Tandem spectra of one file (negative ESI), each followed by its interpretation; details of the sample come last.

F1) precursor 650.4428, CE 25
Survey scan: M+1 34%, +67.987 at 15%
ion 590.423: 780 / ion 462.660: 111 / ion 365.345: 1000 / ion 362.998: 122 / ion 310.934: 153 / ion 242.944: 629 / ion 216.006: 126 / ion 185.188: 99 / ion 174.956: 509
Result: Fragments are those of a lysophosphatidylcholine. Mass fits LPC 24:1, C32H64NO7P, as [M+HCOO]-. Retention 6.1 min.

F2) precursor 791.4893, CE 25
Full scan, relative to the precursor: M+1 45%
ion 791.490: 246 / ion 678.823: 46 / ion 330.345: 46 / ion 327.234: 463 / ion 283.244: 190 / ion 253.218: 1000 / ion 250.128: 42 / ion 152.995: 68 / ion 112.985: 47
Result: phosphatidylglycerol (or its isomer BMP); PG 16:1_22:6; C44H73O10P; [M-H]-. Retention 6.2 min.
Fragment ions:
253.218: C16H29O2-
283.244: C21H31-
327.234: C22H31O2-
791.490: C44H72O10P- (precursor)

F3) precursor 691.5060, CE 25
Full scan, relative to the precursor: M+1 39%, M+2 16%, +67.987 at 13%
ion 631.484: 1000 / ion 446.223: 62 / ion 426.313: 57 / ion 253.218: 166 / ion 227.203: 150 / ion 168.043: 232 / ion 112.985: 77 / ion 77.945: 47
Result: Lipid: SM 30:1;O2 (C35H71N2O6P, [M+HCOO]-). Sum composition; the individual chains are not resolved. Retention 6.4 min.
Fragment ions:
168.043: C4H11NO4P-
227.203: C14H27O2-
253.218: C16H29O2-
631.484: C34H68N2O6P-

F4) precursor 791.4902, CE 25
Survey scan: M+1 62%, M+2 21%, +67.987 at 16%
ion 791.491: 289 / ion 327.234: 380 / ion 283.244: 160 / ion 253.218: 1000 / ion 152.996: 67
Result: Fragments are those of a phosphatidylglycerol (or its isomer BMP). Mass fits PG 16:1_22:6, C44H73O10P, as [M-H]-. Retention 6.4 min.
Fragment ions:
152.996: C3H6O5P-
253.218: C16H29O2-
283.244: C21H31-
327.234: C22H31O2-
791.491: C44H72O10P- (precursor)

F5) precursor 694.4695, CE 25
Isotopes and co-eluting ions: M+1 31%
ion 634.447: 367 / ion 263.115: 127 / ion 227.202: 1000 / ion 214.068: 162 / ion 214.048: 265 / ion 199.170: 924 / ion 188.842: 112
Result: Head-group and chain ions give phosphatidylcholine: PC 12:0_14:0, C34H68NO8P, [M+HCOO]-. Retention 6.4 min.
Fragment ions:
199.170: C12H23O2-
227.202: C14H27O2-
263.115: C11H19O7-
634.447: C33H65NO8P-

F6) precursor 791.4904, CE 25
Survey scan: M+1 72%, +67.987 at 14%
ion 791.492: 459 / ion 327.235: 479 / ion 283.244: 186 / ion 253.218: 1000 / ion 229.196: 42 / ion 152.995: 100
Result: [M-H]- of PG 16:1_22:6, C44H73O10P (rule-based lipid annotation). Retention 6.5 min.
Fragment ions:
253.218: C16H29O2-
283.244: C21H31-
327.235: C22H31O2-
791.492: C44H72O10P- (precursor)

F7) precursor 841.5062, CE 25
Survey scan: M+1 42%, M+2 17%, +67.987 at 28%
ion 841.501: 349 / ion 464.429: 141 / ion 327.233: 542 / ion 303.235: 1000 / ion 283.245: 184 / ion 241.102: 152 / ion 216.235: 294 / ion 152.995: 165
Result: Fragments are those of a phosphatidylglycerol (or its isomer BMP). Mass fits PG 20:4_22:6, C48H75O10P, as [M-H]-. Double-bond positions are not determined. Retention 6.5 min.
Fragment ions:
152.995: C3H6O5P-
241.102: C19H13-
283.245: C21H31-
327.233: C22H31O2-
841.501: C48H74O10P- (precursor)

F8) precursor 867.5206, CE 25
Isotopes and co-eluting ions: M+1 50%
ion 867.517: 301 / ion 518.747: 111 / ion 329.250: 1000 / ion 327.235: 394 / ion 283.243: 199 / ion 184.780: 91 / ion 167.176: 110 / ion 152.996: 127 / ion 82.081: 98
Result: [M-H]- of PG 22:5_22:6, C50H77O10P (rule-based lipid annotation). Double-bond positions are not determined. Retention 6.6 min.
Fragment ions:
152.996: C3H6O5P-
329.250: C22H33O2-
867.517: C50H76O10P- (precursor)

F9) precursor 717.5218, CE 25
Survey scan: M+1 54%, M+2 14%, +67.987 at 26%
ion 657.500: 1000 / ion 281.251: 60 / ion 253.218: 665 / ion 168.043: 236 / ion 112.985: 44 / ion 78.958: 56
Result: sphingomyelin; SM 32:2;O2; C37H73N2O6P; [M+HCOO]-. Retention 6.6 min.
Fragment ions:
168.043: C4H11NO4P-
253.218: C16H29O2-
657.500: C36H70N2O6P-

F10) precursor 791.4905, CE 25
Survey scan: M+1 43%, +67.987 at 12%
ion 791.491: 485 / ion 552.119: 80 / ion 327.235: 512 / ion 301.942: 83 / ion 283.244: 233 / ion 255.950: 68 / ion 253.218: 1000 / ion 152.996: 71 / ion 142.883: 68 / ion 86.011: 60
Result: Lipid: PG 16:1_22:6 (C44H73O10P, [M-H]-). Retention 6.6 min.
Fragment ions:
152.996: C3H6O5P-
253.218: C16H29O2-
283.244: C21H31-
327.235: C22H31O2-
791.491: C44H72O10P- (precursor)

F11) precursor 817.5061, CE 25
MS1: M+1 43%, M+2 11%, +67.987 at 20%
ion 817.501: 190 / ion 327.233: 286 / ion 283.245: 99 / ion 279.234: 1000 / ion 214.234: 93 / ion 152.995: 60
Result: PG 18:2_22:6, C46H75O10P, [M-H]-; phosphatidylglycerol (or its isomer BMP) by its class-specific fragments. Retention 6.7 min.
Fragment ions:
152.995: C3H6O5P-
279.234: C18H31O2-
327.233: C22H31O2-
817.501: C46H74O10P- (precursor)

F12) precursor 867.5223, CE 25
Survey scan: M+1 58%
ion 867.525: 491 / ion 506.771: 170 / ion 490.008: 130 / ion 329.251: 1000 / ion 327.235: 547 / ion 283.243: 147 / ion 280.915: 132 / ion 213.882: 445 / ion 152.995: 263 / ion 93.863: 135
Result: Head-group and chain ions give phosphatidylglycerol (or its isomer BMP): PG 22:5_22:6, C50H77O10P, [M-H]-. Retention 6.7 min.
Fragment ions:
152.995: C3H6O5P-
283.243: C21H31-
329.251: C22H33O2-
867.525: C50H76O10P- (precursor)

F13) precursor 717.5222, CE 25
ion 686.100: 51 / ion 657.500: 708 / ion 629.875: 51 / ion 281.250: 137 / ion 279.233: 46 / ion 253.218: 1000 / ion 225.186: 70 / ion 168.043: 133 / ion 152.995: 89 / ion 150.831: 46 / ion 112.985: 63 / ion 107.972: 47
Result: Lipid SM 32:2;O2 (C37H73N2O6P, [M+HCOO]-); chains and positions are not fixed. (p = 0.95). Retention 6.8 min.
Fragment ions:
168.043: C4H11NO4P-
225.186: C14H25O2-
253.218: C16H29O2-
279.233: C18H31O2-
281.250: C18H33O2-
657.500: C36H70N2O6P-

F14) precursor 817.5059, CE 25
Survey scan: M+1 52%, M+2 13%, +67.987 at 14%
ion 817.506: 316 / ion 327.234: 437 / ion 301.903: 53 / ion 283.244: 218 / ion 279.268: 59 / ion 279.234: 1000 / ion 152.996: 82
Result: PG 18:2_22:6, C46H75O10P, [M-H]-; phosphatidylglycerol (or its isomer BMP) by its class-specific fragments. Retention 6.9 min.
Fragment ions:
152.996: C3H6O5P-
279.234: C18H31O2-
283.244: C21H31-
327.234: C22H31O2-
817.506: C46H74O10P- (precursor)

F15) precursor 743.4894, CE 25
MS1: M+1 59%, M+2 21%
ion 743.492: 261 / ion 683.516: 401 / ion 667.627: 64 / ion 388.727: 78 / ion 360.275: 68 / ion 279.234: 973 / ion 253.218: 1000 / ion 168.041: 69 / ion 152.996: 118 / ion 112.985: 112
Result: Head-group and chain ions give phosphatidylglycerol (or its isomer BMP): PG 16:1_18:2, C40H73O10P, [M-H]-. Retention 7.0 min.
Fragment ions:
152.996: C3H6O5P-
253.218: C16H29O2-
279.234: C18H31O2-
743.492: C40H72O10P- (precursor)

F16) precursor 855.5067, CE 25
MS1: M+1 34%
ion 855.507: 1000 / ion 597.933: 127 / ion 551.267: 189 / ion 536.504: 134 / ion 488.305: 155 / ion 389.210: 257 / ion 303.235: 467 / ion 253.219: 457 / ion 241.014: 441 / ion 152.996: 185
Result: Lipid: PI 16:1_20:4 (C45H77O13P, [M-H]-). Retention 7.0 min.
Fragment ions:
152.996: C3H6O5P-
241.014: C6H10O8P-
253.219: C16H29O2-
303.235: C20H31O2-
389.210: C19H34O6P-
855.507: C45H76O13P- (precursor)

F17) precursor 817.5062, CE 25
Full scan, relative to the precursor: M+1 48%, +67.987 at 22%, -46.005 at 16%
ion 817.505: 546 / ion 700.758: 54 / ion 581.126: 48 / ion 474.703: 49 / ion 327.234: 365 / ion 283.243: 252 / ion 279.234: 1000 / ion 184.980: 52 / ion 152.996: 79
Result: phosphatidylglycerol (or its isomer BMP); PG 18:2_22:6; C46H75O10P; [M-H]-. Retention 7.0 min.
Fragment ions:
152.996: C3H6O5P-
279.234: C18H31O2-
283.243: C21H31-
327.234: C22H31O2-
817.505: C46H74O10P- (precursor)

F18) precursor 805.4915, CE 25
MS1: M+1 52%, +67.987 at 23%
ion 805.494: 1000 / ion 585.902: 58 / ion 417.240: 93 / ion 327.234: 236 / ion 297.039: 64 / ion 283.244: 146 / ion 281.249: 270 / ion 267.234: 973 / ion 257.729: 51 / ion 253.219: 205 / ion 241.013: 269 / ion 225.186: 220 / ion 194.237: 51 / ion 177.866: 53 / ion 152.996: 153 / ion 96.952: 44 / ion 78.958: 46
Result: phosphatidylinositol; PI 32:2; C41H75O13P; [M-H]-. Retention 7.0 min.
Fragment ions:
78.958: O3P-
152.996: C3H6O5P-
225.186: C14H25O2-
241.013: C6H10O8P-
253.219: C16H29O2-
267.234: C17H31O2-
281.249: C18H33O2-
283.244: C21H31-
297.039: C9H14O9P-
327.234: C22H31O2-
805.494: C41H74O13P- (precursor)

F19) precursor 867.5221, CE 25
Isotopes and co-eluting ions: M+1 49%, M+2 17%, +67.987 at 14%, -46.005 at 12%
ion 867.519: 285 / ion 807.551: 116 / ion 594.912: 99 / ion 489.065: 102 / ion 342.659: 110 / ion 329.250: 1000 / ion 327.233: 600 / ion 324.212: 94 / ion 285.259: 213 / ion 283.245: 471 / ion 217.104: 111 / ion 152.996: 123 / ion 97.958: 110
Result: Lipid: PG 22:5_22:6 (C50H77O10P, [M-H]-). Chain lengths come from the fragments; sn-positions and double-bond positions are open. Retention 7.0 min.
Fragment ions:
152.996: C3H6O5P-
285.259: C21H33-
327.233: C22H31O2-
329.250: C22H33O2-
867.519: C50H76O10P- (precursor)

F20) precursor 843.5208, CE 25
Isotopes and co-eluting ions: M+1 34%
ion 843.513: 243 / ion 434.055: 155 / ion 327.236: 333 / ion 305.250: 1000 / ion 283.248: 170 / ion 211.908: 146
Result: Ion formula probably C48H76O10P-. Retention 7.0 min.
Fragment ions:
305.250: C20H33O2-
843.513: C48H76O10P- (precursor)

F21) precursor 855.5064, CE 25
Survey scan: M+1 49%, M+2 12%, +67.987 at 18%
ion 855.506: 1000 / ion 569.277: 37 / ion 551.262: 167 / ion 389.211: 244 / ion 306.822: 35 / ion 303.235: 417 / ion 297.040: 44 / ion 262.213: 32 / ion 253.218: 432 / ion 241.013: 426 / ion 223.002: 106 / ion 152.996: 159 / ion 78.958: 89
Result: Level 3: PI 16:1_20:4 | C45H77O13P | [M-H]-. Retention 7.1 min.
Fragment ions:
78.958: O3P-
152.996: C3H6O5P-
223.002: C6H8O7P-
241.013: C6H10O8P-
253.218: C16H29O2-
303.235: C20H31O2-
389.211: C19H34O6P-
855.506: C45H76O13P- (precursor)

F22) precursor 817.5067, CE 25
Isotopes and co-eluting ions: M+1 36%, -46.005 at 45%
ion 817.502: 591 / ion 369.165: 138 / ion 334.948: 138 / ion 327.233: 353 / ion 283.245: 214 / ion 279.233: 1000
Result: Ion formula C46H74O10P-; adduct and structure open. Likely class: Glycerophospholipids. (p = 1.00). Retention 7.1 min.
Fragment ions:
279.233: C18H31O2-
283.245: C21H31-
369.165: C29H21-
817.502: C46H74O10P- (precursor)

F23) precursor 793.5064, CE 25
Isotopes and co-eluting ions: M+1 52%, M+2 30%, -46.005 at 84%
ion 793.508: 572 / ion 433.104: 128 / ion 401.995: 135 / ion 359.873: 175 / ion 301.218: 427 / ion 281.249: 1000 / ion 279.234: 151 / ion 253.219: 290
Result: Ion formula C44H74O10P-; adduct and structure open. Likely class: Glycerophospholipids. (p = 1.00). Retention 7.1 min.
Fragment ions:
253.219: C16H29O2-
279.234: C18H31O2-
281.249: C18H33O2-
301.218: C20H29O2-
793.508: C44H74O10P- (precursor)

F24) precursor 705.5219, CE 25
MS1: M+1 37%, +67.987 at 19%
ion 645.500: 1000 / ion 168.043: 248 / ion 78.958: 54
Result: sphingomyelin; SM 31:1;O2; C36H73N2O6P; [M+HCOO]-. Retention 7.1 min.
Fragment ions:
168.043: C4H11NO4P-
645.500: C35H70N2O6P-

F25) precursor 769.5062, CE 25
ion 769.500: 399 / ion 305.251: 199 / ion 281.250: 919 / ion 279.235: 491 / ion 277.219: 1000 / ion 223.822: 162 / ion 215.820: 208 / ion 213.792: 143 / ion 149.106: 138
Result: Likely formula C42H75O10P ([M-H]-, ion C42H74O10P-). Likely class: Glycerophospholipids. (p = 0.94). Retention 7.2 min.
Fragment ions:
277.219: C18H29O2-
281.250: C18H33O2-
769.500: C42H74O10P- (precursor)

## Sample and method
Species: Homo sapiens
MS platform: ABI Sciex 6600 TripleTOF
Preparation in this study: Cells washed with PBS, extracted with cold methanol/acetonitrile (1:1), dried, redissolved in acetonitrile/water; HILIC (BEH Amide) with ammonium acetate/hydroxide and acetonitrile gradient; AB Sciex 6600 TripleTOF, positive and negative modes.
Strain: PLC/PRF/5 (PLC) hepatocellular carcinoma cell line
Genotype: wild type
Material: Cultured cells
Sample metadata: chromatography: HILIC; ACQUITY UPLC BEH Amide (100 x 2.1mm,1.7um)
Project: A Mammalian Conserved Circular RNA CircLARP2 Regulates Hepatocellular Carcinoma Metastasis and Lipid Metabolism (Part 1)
